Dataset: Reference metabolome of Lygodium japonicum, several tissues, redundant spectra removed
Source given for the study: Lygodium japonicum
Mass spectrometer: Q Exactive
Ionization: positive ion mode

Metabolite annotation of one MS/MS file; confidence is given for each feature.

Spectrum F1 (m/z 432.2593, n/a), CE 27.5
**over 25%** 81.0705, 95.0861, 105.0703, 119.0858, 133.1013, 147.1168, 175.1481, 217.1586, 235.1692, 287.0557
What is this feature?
Likely formula C21H34O8 ([M+NH4]+, ion C21H38NO8+). Estimated probability 0.94.
Peak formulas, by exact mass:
  81.0705 C6H9+
  95.0861 C7H11+
  105.0703 C8H9+
  119.0858 C9H11+
  133.1013 C10H13+
  147.1168 C11H15+
  175.1481 C13H19+
  217.1586 C15H21O+
  235.1692 C15H23O2+

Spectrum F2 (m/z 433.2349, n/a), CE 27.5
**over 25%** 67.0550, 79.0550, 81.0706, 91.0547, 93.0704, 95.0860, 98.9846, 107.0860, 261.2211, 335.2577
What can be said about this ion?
Likely formula C21H37O7P ([M+H]+, ion C21H38O7P+). Estimated probability 0.92.
Peak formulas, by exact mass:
  67.0550 C5H7+
  79.0550 C6H7+
  81.0706 C6H9+
  91.0547 C7H7+
  93.0704 C7H9+
  95.0860 C7H11+
  98.9846 H4O4P+
  107.0860 C8H11+
  261.2211 C18H29O+

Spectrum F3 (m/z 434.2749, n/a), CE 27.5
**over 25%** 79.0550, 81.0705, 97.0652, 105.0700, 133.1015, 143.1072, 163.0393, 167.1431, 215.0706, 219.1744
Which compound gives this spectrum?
Likely formula C21H36O8 ([M+NH4]+, ion C21H40NO8+). Estimated probability 0.96.
Peak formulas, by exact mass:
  79.0550 C6H7+
  81.0705 C6H9+
  97.0652 C6H9O+
  105.0700 C8H9+
  133.1015 C10H13+
  143.1072 C8H15O2+
  163.0393 C9H7O3+
  167.1431 C11H19O+
  215.0706 C13H11O3+
  219.1744 C15H23O+

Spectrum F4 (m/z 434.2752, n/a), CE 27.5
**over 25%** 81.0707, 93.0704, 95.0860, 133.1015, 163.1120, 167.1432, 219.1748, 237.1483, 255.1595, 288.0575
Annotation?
Likely formula C21H36O8 ([M+NH4]+, ion C21H40NO8+). Estimated probability 0.94.
Peak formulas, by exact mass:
  81.0707 C6H9+
  93.0704 C7H9+
  95.0860 C7H11+
  133.1015 C10H13+
  163.1120 C11H15O+
  167.1432 C11H19O+
  219.1748 C15H23O+
  237.1483 C14H21O3+
  255.1595 C14H23O4+

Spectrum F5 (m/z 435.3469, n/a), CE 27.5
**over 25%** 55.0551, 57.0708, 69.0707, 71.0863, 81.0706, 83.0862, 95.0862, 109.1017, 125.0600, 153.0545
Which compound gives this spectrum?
Ion formula C27H47O4+; adduct and structure open. Estimated probability 0.98.
Peak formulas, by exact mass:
  55.0551 C4H7+
  57.0708 C4H9+
  69.0707 C5H9+
  71.0863 C5H11+
  81.0706 C6H9+
  83.0862 C6H11+
  95.0862 C7H11+
  109.1017 C8H13+
  125.0600 C7H9O2+
  153.0545 C8H9O3+

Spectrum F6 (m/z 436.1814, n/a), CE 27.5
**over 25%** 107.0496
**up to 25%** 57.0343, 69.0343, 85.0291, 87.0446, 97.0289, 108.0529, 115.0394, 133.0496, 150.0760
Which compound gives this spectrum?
Likely formula C18H26O11 ([M+NH4]+, ion C18H30NO11+). Estimated probability 1.00.
Peak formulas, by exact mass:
  69.0343 C4H5O+
  85.0291 C4H5O2+
  97.0289 C5H5O2+
  107.0496 C7H7O+
  115.0394 C5H7O3+
  133.0496 C5H9O4+
Possible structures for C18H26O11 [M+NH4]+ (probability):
  OCc1ccccc1OC1OC(COC2OCC(O)(CO)C2O)C(O)C(O)C1O 7%
  OCc1ccc(OC2OC(COC3OCC(O)(CO)C3O)C(O)C(O)C2O)cc1 7%
  OCC1(O)COC(OCC2OC(OCc3ccc(O)cc3)C(O)C(O)C2O)C1O 6%
  OCC1OC(OCc2ccc(O)cc2)C(O)C(O)C1(O)C1OCC(O)(CO)C1O 4%
  other 76%

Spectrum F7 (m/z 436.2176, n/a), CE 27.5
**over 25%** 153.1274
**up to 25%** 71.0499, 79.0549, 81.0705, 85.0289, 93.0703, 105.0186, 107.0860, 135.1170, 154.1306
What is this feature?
Likely formula C19H30O10 ([M+NH4]+, ion C19H34NO10+). Estimated probability 1.00.
Peak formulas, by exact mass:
  71.0499 C4H7O+
  79.0549 C6H7+
  81.0705 C6H9+
  93.0703 C7H9+
  105.0186 C3H5O4+
  107.0860 C8H11+
  135.1170 C10H15+
  153.1274 C10H17O+

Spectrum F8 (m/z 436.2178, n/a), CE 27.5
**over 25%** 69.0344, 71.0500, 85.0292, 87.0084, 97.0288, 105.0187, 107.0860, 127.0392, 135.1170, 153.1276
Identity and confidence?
Likely formula C19H30O10 ([M+NH4]+, ion C19H34NO10+). Estimated probability 0.91.
Peak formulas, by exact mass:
  69.0344 C4H5O+
  71.0500 C4H7O+
  85.0292 C4H5O2+
  87.0084 C3H3O3+
  97.0288 C5H5O2+
  105.0187 C3H5O4+
  107.0860 C8H11+
  127.0392 C6H7O3+
  135.1170 C10H15+
  153.1276 C10H17O+
Possible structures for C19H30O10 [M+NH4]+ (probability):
  CC(C)C1=CC(OC2OC(COC(=O)CC(=O)O)C(O)C(O)C2O)C(C)(O)CC1 10%
  CC(C)C1=C(OC2OC(COC(=O)CC(=O)O)C(O)C(O)C2O)CC(C)(O)CC1 4%
  other 86%

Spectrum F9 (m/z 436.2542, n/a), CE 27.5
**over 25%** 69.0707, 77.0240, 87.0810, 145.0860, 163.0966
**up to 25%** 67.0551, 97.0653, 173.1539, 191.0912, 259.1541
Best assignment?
Likely formula C20H34O9 ([M+NH4]+, ion C20H38NO9+). Estimated probability 0.97.
Peak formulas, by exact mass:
  67.0551 C5H7+
  69.0707 C5H9+
  77.0240 C2H5O3+
  87.0810 C5H11O+
  97.0653 C6H9O+
  145.0860 C7H13O3+
  163.0966 C7H15O4+
  173.1539 C10H21O2+
  191.0912 C8H15O5+
  259.1541 C13H23O5+

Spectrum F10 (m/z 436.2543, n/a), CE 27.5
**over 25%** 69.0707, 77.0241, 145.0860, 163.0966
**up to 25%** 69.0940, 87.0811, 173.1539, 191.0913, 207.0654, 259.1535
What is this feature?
Likely formula C20H34O9 ([M+NH4]+, ion C20H38NO9+). Estimated probability 0.97.
Peak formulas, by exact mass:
  69.0707 C5H9+
  77.0241 C2H5O3+
  87.0811 C5H11O+
  145.0860 C7H13O3+
  163.0966 C7H15O4+
  173.1539 C10H21O2+
  191.0913 C8H15O5+

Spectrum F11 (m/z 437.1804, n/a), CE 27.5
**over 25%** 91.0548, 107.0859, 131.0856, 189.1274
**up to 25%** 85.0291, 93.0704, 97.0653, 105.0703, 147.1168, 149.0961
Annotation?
Ion formula C22H29O9+; adduct and structure open. Estimated probability 0.95.
Peak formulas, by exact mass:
  85.0291 C4H5O2+
  91.0548 C7H7+
  93.0704 C7H9+
  97.0653 C6H9O+
  105.0703 C8H9+
  107.0859 C8H11+
  131.0856 C10H11+
  147.1168 C11H15+
  149.0961 C10H13O+
  189.1274 C13H17O+

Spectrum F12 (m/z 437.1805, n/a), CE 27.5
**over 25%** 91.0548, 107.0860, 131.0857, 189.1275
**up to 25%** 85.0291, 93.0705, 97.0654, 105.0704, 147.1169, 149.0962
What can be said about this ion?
Ion formula C22H29O9+; adduct and structure open. Estimated probability 0.95.
Peak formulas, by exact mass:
  85.0291 C4H5O2+
  91.0548 C7H7+
  93.0705 C7H9+
  97.0654 C6H9O+
  105.0704 C8H9+
  107.0860 C8H11+
  131.0857 C10H11+
  147.1169 C11H15+
  149.0962 C10H13O+
  189.1275 C13H17O+

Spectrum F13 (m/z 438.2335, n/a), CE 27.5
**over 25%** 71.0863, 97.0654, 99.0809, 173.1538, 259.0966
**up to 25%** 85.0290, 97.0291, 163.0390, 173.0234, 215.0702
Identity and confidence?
Likely formula C19H32O10 ([M+NH4]+, ion C19H36NO10+). Estimated probability 0.92.
Peak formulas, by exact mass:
  71.0863 C5H11+
  85.0290 C4H5O2+
  97.0291 C5H5O2+
  97.0654 C6H9O+
  99.0809 C6H11O+
  163.0390 C9H7O3+
  173.1538 C10H21O2+
  215.0702 C13H11O3+

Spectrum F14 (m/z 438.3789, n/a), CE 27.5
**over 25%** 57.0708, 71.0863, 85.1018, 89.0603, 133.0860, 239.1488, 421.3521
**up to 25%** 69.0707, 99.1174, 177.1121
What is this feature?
Likely formula C23H48O6 ([M+NH4]+, ion C23H52NO6+). Estimated probability 0.99.
Peak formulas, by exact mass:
  57.0708 C4H9+
  69.0707 C5H9+
  71.0863 C5H11+
  85.1018 C6H13+
  99.1174 C7H15+
  239.1488 C10H23O6+
  421.3521 C23H49O6+ (loss of NH3)
Possible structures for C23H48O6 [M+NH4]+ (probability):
  2-[2-[2-[2-(2-tridecoxyethoxy)ethoxy]ethoxy]ethoxy]ethanol, CCCCCCCCCCCCCOCCOCCOCCOCCOCCO 30%
  other 70%

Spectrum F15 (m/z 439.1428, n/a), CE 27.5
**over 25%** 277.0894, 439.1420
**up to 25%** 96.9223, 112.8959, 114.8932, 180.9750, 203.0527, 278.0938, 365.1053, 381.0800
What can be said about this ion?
Likely formula C15H28O13 ([M+Na]+, ion C15H28NaO13+). Estimated probability 0.92.
Peak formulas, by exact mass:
  203.0527 C6H12NaO6+
  277.0894 C9H18NaO8+
  365.1053 C12H22NaO11+ (loss of C3H6O2)
  439.1420 C15H28NaO13+ precursor

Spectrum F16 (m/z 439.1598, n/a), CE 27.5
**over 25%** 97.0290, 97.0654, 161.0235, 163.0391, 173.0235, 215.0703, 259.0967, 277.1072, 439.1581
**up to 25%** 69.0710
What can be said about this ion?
Not annotated.

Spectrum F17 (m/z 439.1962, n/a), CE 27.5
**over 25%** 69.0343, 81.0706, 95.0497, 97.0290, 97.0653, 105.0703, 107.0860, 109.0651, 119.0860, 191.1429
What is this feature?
Ion formula C22H31O9+; adduct and structure open. Estimated probability 0.99.
Peak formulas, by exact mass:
  69.0343 C4H5O+
  81.0706 C6H9+
  95.0497 C6H7O+
  97.0290 C5H5O2+
  97.0653 C6H9O+
  105.0703 C8H9+
  107.0860 C8H11+
  109.0651 C7H9O+
  119.0860 C9H11+
  191.1429 C13H19O+

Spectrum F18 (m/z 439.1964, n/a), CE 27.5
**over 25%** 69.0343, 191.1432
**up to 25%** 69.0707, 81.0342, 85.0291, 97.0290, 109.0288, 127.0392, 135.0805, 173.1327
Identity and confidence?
Ion formula C22H31O9+; adduct and structure open. Estimated probability 0.98.
Peak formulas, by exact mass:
  69.0343 C4H5O+
  69.0707 C5H9+
  81.0342 C5H5O+
  85.0291 C4H5O2+
  97.0290 C5H5O2+
  109.0288 C6H5O2+
  127.0392 C6H7O3+
  135.0805 C9H11O+
  173.1327 C13H17+
  191.1432 C13H19O+

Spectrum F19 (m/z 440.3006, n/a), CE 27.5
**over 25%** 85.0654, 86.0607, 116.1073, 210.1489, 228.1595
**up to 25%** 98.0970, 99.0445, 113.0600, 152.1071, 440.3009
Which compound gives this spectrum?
Ion formula probably C24H42NO6+. Estimated probability 0.79.
Peak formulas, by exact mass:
  85.0654 C5H9O+
  86.0607 C4H8NO+
  98.0970 C6H12N+
  113.0600 C6H9O2+
  116.1073 C6H14NO+
  152.1071 C9H14NO+
  210.1489 C12H20NO2+
  228.1595 C12H22NO3+
  440.3009 C24H42NO6+ precursor

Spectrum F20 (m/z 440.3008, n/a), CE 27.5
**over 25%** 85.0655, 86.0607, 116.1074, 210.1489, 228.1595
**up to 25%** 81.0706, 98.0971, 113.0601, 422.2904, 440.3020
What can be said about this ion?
Ion formula probably C24H42NO6+. Estimated probability 0.79.
Peak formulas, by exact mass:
  81.0706 C6H9+
  85.0655 C5H9O+
  86.0607 C4H8NO+
  98.0971 C6H12N+
  113.0601 C6H9O2+
  116.1074 C6H14NO+
  210.1489 C12H20NO2+
  228.1595 C12H22NO3+
  422.2904 C24H40NO5+ (loss of H2O)
  440.3020 C24H42NO6+ precursor

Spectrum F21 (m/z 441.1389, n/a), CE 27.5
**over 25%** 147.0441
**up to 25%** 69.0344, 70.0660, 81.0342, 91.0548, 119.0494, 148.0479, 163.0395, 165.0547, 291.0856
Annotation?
Ion formula C20H25O11+; adduct and structure open. Class: Cinnamic acids and derivatives. Estimated probability 1.00.
Peak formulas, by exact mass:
  81.0342 C5H5O+
  91.0548 C7H7+
  119.0494 C8H7O+
  147.0441 C9H7O2+
  165.0547 C9H9O3+

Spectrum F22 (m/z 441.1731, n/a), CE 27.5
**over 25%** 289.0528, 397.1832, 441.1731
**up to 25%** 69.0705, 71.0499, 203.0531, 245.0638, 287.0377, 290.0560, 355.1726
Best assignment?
Likely formula C19H30O10 ([M+Na]+, ion C19H30NaO10+). Estimated probability 0.98.
Peak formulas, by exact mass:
  245.0638 C8H14NaO7+
  287.0377 C9H12NaO9+
  289.0528 C9H14NaO9+
  355.1726 C16H28NaO7+ (loss of C3H2O3)
  397.1832 C18H30NaO8+ (loss of CO2)
  441.1731 C19H30NaO10+ precursor
Possible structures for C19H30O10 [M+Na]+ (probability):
  CC(C)C1=CC(OC2OC(COC(=O)CC(=O)O)C(O)C(O)C2O)C(C)(O)CC1 17%
  C=CC(C)(O)CCC=C(C)COC1OC(COC(=O)CC(=O)O)C(O)C(O)C1O (in silico) 5%
  other 78%

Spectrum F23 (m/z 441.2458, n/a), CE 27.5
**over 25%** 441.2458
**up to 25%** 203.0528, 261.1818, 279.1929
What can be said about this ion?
Likely formula C21H38O8 ([M+Na]+, ion C21H38NaO8+). Estimated probability 0.98.
Peak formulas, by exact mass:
  203.0528 C6H12NaO6+
  279.1929 C15H28NaO3+
  441.2458 C21H38NaO8+ precursor

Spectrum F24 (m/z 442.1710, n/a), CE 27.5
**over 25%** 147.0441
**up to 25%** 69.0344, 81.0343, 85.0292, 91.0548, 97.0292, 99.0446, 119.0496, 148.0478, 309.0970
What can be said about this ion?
Ion formula probably C20H28NO10+. Estimated probability 0.88.
Peak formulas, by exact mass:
  69.0344 C4H5O+
  91.0548 C7H7+
  119.0496 C8H7O+
  147.0441 C9H7O2+
  309.0970 C15H17O7+

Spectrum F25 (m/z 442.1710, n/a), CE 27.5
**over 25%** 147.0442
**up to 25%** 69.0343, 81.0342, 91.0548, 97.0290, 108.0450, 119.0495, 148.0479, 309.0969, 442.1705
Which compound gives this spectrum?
Ion formula probably C20H28NO10+. Estimated probability 0.88.
Peak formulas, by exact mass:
  69.0343 C4H5O+
  91.0548 C7H7+
  119.0495 C8H7O+
  147.0442 C9H7O2+
  309.0969 C15H17O7+
  442.1705 C20H28NO10+ precursor

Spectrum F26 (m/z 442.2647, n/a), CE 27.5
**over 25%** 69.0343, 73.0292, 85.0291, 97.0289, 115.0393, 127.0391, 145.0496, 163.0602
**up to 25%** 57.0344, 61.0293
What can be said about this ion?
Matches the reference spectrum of 2-octoxy-6-[[(2S,3R,4S,5R)-3,4,5-trihydroxyoxan-2-yl]oxymethyl]oxane-3,4,5-triol. Formula C19H36O10, ion [M+NH4]+, structure CCCCCCCCOC1OC(COC2OCC(O)C(O)C2O)C(O)C(O)C1O. A positional isomer or stereoisomer could give the same spectrum.
Peak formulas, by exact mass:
  57.0344 C3H5O+
  61.0293 C2H5O2+
  69.0343 C4H5O+
  73.0292 C3H5O2+
  85.0291 C4H5O2+
  97.0289 C5H5O2+
  115.0393 C5H7O3+
  127.0391 C6H7O3+
  145.0496 C6H9O4+
  163.0602 C6H11O5+

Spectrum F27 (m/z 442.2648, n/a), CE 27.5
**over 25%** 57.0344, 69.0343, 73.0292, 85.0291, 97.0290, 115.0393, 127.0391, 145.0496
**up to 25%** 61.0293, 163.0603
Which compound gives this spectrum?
Ion formula C19H40NO10+; adduct and structure open. Estimated probability 1.00.
Peak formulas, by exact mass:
  57.0344 C3H5O+
  61.0293 C2H5O2+
  69.0343 C4H5O+
  73.0292 C3H5O2+
  85.0291 C4H5O2+
  97.0290 C5H5O2+
  115.0393 C5H7O3+
  127.0391 C6H7O3+
  145.0496 C6H9O4+
  163.0603 C6H11O5+

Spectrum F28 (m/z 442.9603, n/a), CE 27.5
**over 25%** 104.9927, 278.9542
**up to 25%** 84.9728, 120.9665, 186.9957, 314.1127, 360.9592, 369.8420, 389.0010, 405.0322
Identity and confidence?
Unassigned.

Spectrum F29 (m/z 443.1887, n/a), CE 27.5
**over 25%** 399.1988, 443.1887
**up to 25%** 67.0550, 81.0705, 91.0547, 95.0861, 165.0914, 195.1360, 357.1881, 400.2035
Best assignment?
Likely formula C19H32O10 ([M+Na]+, ion C19H32NaO10+). Estimated probability 0.96.
Peak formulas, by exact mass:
  195.1360 C10H20NaO2+
  357.1881 C16H30NaO7+ (loss of C3H2O3)
  399.1988 C18H32NaO8+ (loss of CO2)
  443.1887 C19H32NaO10+ precursor

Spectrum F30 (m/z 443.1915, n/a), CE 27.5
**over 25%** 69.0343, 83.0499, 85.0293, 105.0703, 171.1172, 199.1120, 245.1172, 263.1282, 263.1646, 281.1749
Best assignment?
Likely formula C21H30O10 ([M+H]+, ion C21H31O10+). Estimated probability 0.91.
Peak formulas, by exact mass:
  69.0343 C4H5O+
  83.0499 C5H7O+
  85.0293 C4H5O2+
  105.0703 C8H9+
  171.1172 C13H15+
  199.1120 C14H15O+
  245.1172 C15H17O3+
  263.1282 C15H19O4+
  263.1646 C16H23O3+
  281.1749 C16H25O4+

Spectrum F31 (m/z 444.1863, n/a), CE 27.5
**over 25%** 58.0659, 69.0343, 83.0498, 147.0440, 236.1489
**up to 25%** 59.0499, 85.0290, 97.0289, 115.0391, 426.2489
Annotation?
Ion formula C20H30NO10+; adduct and structure open. Estimated probability 0.95.
Peak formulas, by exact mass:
  59.0499 C3H7O+
  69.0343 C4H5O+
  83.0498 C5H7O+
  85.0290 C4H5O2+
  97.0289 C5H5O2+
  115.0391 C5H7O3+
  147.0440 C9H7O2+

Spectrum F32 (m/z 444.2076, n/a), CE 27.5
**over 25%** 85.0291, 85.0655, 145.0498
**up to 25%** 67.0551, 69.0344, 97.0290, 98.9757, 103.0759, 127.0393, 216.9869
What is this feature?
Likely formula C17H30O12 ([M+NH4]+, ion C17H34NO12+). Estimated probability 0.99.
Peak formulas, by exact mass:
  67.0551 C5H7+
  69.0344 C4H5O+
  85.0291 C4H5O2+
  85.0655 C5H9O+
  97.0290 C5H5O2+
  103.0759 C5H11O2+
  127.0393 C6H7O3+
  145.0498 C6H9O4+

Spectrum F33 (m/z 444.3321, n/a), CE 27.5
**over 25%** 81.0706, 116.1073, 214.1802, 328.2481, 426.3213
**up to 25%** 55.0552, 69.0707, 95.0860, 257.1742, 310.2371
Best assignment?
Likely formula C24H45NO6 ([M+H]+, ion C24H46NO6+). Estimated probability 0.91.
Peak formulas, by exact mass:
  55.0552 C4H7+
  69.0707 C5H9+
  81.0706 C6H9+
  95.0860 C7H11+
  116.1073 C6H14NO+
  214.1802 C12H24NO2+
  328.2481 C18H34NO4+
  426.3213 C24H44NO5+ (loss of H2O)

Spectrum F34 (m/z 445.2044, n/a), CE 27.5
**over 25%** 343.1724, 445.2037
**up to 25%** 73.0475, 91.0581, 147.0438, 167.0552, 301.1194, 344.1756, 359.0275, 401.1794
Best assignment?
No confident match or formula.

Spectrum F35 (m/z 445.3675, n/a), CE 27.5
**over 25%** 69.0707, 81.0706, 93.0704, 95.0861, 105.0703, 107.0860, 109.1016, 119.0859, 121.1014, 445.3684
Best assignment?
Ion formula C29H49O3+; adduct and structure open. Estimated probability 1.00.
Peak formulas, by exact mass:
  69.0707 C5H9+
  81.0706 C6H9+
  93.0704 C7H9+
  95.0861 C7H11+
  105.0703 C8H9+
  107.0860 C8H11+
  109.1016 C8H13+
  119.0859 C9H11+
  121.1014 C9H13+
  445.3684 C29H49O3+ precursor

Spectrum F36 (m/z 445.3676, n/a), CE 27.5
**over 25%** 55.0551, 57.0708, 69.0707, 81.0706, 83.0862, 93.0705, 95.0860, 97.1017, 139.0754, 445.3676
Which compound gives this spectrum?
Ion formula C29H49O3+; adduct and structure open. Estimated probability 0.98.
Peak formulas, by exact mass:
  55.0551 C4H7+
  57.0708 C4H9+
  69.0707 C5H9+
  81.0706 C6H9+
  83.0862 C6H11+
  93.0705 C7H9+
  95.0860 C7H11+
  97.1017 C7H13+
  139.0754 C8H11O2+
  445.3676 C29H49O3+ precursor
Possible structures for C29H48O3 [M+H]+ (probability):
  Cc1c(C)c2c(c(C=O)c1O)CCC(C)(CCCC(C)CCCC(C)CCCC(C)C)O2 8%
  CC(=CCC1=C(C)C(=O)C2(C)OC2(C)C1=O)CCCC(C)CCCC(C)CCCC(C)C 4%
  other 88%

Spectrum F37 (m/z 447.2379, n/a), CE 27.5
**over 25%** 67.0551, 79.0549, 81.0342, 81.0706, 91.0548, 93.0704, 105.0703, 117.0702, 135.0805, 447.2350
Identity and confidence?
Ion formula C25H35O7+; adduct and structure open. Estimated probability 0.99.
Peak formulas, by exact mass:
  67.0551 C5H7+
  79.0549 C6H7+
  81.0342 C5H5O+
  81.0706 C6H9+
  91.0548 C7H7+
  93.0704 C7H9+
  105.0703 C8H9+
  117.0702 C9H9+
  135.0805 C9H11O+
  447.2350 C25H35O7+ precursor

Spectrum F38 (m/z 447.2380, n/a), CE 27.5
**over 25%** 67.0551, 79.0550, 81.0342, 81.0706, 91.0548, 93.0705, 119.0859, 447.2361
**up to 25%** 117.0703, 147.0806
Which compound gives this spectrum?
Ion formula C25H35O7+; adduct and structure open. Estimated probability 1.00.
Peak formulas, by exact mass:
  67.0551 C5H7+
  79.0550 C6H7+
  81.0342 C5H5O+
  81.0706 C6H9+
  91.0548 C7H7+
  93.0705 C7H9+
  117.0703 C9H9+
  119.0859 C9H11+
  147.0806 C10H11O+
  447.2361 C25H35O7+ precursor
